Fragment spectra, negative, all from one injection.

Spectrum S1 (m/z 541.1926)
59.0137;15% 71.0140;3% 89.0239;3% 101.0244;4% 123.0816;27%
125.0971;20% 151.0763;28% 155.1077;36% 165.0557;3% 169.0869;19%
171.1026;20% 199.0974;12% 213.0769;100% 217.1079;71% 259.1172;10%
Composition C25H33O13-; not identified further. CE 27.5.
Annotated peaks: 59.0137 C2H3O2- | 101.0244 C4H5O3- | 123.0816 C8H11O- | 125.0971 C8H13O- | 151.0763 C9H11O2- | 155.1077 C9H15O2- | 169.0869 C9H13O3- | 171.1026 C9H15O3- | 199.0974 C10H15O4- | 213.0769 C10H13O5- | 217.1079 C10H17O5-

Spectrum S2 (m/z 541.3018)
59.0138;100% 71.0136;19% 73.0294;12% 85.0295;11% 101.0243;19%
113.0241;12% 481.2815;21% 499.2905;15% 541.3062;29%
Composition C28H45O10-; not identified further. CE 27.5.
Annotated peaks: 59.0138 C2H3O2- | 71.0136 C3H3O2- | 73.0294 C3H5O2- | 85.0295 C4H5O2- | 101.0243 C4H5O3- | 113.0241 C5H5O3- | 481.2815 C26H41O8- (loss of C2H4O2) | 499.2905 C26H43O9- (loss of C2H2O) | 541.3062 precursor

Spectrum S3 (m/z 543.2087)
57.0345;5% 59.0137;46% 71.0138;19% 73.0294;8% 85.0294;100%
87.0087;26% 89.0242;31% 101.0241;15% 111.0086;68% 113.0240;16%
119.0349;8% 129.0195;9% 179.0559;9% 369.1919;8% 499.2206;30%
Composition C25H35O13-; not identified further. CE 27.5.
Annotated peaks: 57.0345 C3H5O- | 59.0137 C2H3O2- | 71.0138 C3H3O2- | 73.0294 C3H5O2- | 85.0294 C4H5O2- | 87.0087 C3H3O3- | 89.0242 C3H5O3- | 101.0241 C4H5O3- | 111.0086 C5H3O3- | 113.0240 C5H5O3- | 119.0349 C4H7O4- | 129.0195 C5H5O4- | 179.0559 C6H11O6- | 369.1919 C19H29O7- (loss of C6H6O6) | 499.2206 C24H35O11- (loss of CO2)

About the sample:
Species named by the depositors: Selaginella moellendorffii
Mass spectrometer: Q Exactive
Dataset: Reference metabolome of Selaginella moellendorffii, several tissues, redundant spectra removed
